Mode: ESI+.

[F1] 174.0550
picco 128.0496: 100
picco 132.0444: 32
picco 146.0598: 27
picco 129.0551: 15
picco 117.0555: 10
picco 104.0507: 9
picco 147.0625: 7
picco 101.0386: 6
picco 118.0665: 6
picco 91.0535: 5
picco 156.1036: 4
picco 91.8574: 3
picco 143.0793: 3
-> Composition C10H8NO2+; not identified further. Likely class: Indoles and derivatives. Confidence 1.00. Retention 170 s.
Structure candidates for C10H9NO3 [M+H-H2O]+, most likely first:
- (2-oxo-2,3-dihydro-1H-indol-3-yl)acetic acid, O=C(O)CC1C(O)=Nc2ccccc21 (0.30)
- other (0.70)
Fragment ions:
- m/z 146.0598 C9H8NO+ loss of CO
- m/z 132.0444 C8H6NO+ loss of C2H2O
- m/z 128.0496 C9H6N+ loss of CH2O2
- m/z 104.0507 C7H6N+ loss of C3H2O2
- m/z 101.0386 C8H5+ loss of C2H3NO2
- m/z 91.0535 C7H7+ loss of C3HNO2

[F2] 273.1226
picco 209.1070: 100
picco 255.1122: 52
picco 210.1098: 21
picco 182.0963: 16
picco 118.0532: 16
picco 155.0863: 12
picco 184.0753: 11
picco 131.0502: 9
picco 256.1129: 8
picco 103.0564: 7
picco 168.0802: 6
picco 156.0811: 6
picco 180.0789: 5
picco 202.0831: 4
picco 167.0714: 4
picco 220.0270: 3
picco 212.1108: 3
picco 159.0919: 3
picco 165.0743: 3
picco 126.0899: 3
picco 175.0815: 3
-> Likely formula C15H16N2O3 ([M+H]+, ion C15H17N2O3+). Likely class: Carboxylic acids and derivatives. Confidence 0.97. Retention 170 s.
Fragment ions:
- m/z 255.1122 C15H15N2O2+ loss of H2O
- m/z 209.1070 C14H13N2+ loss of CH2O2 + H2O
- m/z 184.0753 C12H10NO+ loss of C3H7NO2
- m/z 182.0963 C13H12N+ loss of C2H5NO3
- m/z 168.0802 C12H10N+
- m/z 167.0714 C9H11O3+
- m/z 156.0811 C11H10N+
- m/z 155.0863 C12H11+
- m/z 131.0502 C9H7O+
- m/z 118.0532 C7H6N2+•

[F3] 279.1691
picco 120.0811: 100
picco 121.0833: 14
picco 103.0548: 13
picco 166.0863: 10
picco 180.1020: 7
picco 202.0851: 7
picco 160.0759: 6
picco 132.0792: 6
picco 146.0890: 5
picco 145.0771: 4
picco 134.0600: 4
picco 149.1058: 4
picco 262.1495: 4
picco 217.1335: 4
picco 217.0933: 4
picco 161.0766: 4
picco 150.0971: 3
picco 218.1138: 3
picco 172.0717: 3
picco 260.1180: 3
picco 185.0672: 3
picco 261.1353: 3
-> Likely formula C15H22N2O3 ([M+H]+, ion C15H23N2O3+). Likely class: Carboxylic acids and derivatives. Confidence 0.97. Retention 180 s.
Structure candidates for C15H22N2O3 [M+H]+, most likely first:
- 2-(pentylcarbamoylamino)-3-phenylpropanoic acid, CCCCCNC(=O)NC(Cc1ccccc1)C(=O)O (0.07)
- 2-(6-aminohexanoylamino)-3-phenylpropanoic acid, NCCCCCC(=O)NC(Cc1ccccc1)C(=O)O (in silico) (0.04)
- other (0.89)
Fragment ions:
- m/z 202.0851 C12H12NO2+ loss of C3H11NO
- m/z 180.1020 C10H14NO2+ loss of C5H9NO
- m/z 166.0863 C9H12NO2+
- m/z 160.0759 C10H10NO+
- m/z 145.0771 C9H9N2+
- m/z 134.0600 C8H8NO+
- m/z 120.0811 C8H10N+
- m/z 103.0548 C8H7+

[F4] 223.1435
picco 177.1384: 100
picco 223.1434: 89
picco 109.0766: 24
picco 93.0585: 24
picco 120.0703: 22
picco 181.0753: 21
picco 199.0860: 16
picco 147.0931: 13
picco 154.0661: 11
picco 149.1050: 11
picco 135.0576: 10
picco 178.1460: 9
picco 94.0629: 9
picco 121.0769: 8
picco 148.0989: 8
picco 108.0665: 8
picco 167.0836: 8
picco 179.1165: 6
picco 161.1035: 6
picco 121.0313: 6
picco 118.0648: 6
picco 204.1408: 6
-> Composition C12H19N2O2+; not identified further. Confidence 0.93. Retention 182 s.
Fragment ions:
- m/z 223.1434 C12H19N2O2+ precursor
- m/z 177.1384 C11H17N2+ loss of CH2O2
- m/z 121.0769 C7H9N2+
- m/z 118.0648 C8H8N+
- m/z 109.0766 C6H9N2+
- m/z 93.0585 C6H7N+•

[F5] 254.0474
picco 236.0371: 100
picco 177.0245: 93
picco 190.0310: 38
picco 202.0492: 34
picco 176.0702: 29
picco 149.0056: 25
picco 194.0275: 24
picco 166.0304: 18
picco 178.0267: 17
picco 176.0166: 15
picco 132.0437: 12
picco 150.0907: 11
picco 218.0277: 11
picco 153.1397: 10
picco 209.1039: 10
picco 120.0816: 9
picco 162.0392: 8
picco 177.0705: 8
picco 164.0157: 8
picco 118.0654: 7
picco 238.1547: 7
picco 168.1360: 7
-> Best formula C11H11NO4S as [M+H]+; not identified further. Retention 194 s.
Fragment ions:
- m/z 236.0371 C11H10NO3S+ loss of H2O
- m/z 218.0277 C11H8NO2S+ loss of 2 H2O
- m/z 202.0492 C11H8NO3+ loss of H4OS
- m/z 194.0275 C9H8NO2S+ loss of C2H4O2
- m/z 190.0310 C10H8NOS+ loss of CH2O2 + H2O
- m/z 177.0245 C9H7NOS+•
- m/z 176.0702 C10H10NO2+ loss of CH2O2S
- m/z 176.0166 C9H6NOS+ loss of C2H6O3
- m/z 164.0157 C8H6NOS+ loss of C3H6O3
- m/z 150.0907 C9H12NO+
- m/z 149.0056 C8H5OS+
- m/z 132.0437 C8H6NO+
- m/z 120.0816 C8H10N+
- m/z 118.0654 C8H8N+

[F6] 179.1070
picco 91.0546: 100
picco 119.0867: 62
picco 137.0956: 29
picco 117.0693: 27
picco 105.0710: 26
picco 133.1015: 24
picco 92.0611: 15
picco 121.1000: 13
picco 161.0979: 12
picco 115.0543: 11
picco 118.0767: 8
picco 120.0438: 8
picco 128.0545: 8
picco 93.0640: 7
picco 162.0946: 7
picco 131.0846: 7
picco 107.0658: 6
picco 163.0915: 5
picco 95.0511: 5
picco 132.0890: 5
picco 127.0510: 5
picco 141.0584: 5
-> Composition C11H15O2+; not identified further. Confidence 1.00. Retention 206 s.
Fragment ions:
- m/z 137.0956 C9H13O+ loss of C2H2O
- m/z 133.1015 C10H13+ loss of CH2O2
- m/z 131.0846 C10H11+ loss of CH4O2
- m/z 119.0867 C9H11+ loss of C2H4O2
- m/z 117.0693 C9H9+ loss of C2H6O2
- m/z 115.0543 C9H7+ loss of C2H8O2
- m/z 105.0710 C8H9+ loss of C3H6O2
- m/z 92.0611 C7H8+•
- m/z 91.0546 C7H7+ loss of C4H8O2

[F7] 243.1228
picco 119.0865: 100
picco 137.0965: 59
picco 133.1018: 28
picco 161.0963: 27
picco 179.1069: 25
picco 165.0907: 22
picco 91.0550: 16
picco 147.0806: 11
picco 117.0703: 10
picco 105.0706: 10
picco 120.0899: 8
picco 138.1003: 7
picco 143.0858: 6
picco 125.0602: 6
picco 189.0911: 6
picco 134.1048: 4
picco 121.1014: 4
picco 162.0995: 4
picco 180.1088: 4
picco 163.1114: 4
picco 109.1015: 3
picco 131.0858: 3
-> Likely formula C12H18O5 ([M+H]+, ion C12H19O5+). Confidence 0.97. Retention 206 s.
Fragment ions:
- m/z 189.0911 C12H13O2+ loss of 3 H2O
- m/z 179.1069 C11H15O2+ loss of CH2O2 + H2O
- m/z 165.0907 C10H13O2+ loss of C2H6O3
- m/z 161.0963 C11H13O+ loss of CH6O4
- m/z 147.0806 C10H11O+ loss of C2H8O4
- m/z 143.0858 C11H11+
- m/z 137.0965 C9H13O+
- m/z 133.1018 C10H13+
- m/z 125.0602 C7H9O2+
- m/z 121.1014 C9H13+
- m/z 119.0865 C9H11+
- m/z 117.0703 C9H9+
- m/z 105.0706 C8H9+
- m/z 91.0550 C7H7+

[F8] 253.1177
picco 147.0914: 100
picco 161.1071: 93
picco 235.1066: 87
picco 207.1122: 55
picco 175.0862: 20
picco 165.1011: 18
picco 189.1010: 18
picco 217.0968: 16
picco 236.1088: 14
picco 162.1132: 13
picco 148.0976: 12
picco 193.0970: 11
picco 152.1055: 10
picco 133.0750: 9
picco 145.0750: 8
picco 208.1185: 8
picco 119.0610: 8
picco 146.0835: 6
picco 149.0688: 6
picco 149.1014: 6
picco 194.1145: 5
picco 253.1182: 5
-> Likely formula C12H16N2O4 ([M+H]+, ion C12H17N2O4+). Likely class: Diazines. Confidence 0.98. Retention 212 s.
Structure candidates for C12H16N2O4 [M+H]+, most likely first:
- 3-ethyl-2,5-pyrazinedipropanoic acid, CCc1nc(CCC(=O)O)cnc1CCC(=O)O (0.43)
- Cc1nc(CCC(=O)O)c(C)nc1CCC(=O)O (0.11)
- O=C(O)CCCc1cnc(CCCC(=O)O)cn1 (in silico) (0.03)
- other (0.43)
Fragment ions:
- m/z 253.1182 C12H17N2O4+ precursor
- m/z 235.1066 C12H15N2O3+ loss of H2O
- m/z 217.0968 C12H13N2O2+ loss of 2 H2O
- m/z 207.1122 C11H15N2O2+ loss of CH2O2
- m/z 193.0970 C10H13N2O2+ loss of C2H4O2
- m/z 189.1010 C11H13N2O+ loss of CH2O2 + H2O
- m/z 175.0862 C10H11N2O+ loss of C2H6O3
- m/z 165.1011 C9H13N2O+ loss of C3H4O3
- m/z 161.1071 C10H13N2+ loss of C2H4O4
- m/z 147.0914 C9H11N2+
- m/z 145.0750 C9H9N2+
- m/z 133.0750 C8H9N2+
- m/z 119.0610 C7H7N2+

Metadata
Source: Homo sapiens
Acquired on: maXis
Preparation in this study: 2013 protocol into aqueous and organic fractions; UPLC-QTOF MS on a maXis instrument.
Sample: material: gastrointestinal mucosal biopsy or stool; method: aqueous extract, maXis
Title: Human dataset
Repository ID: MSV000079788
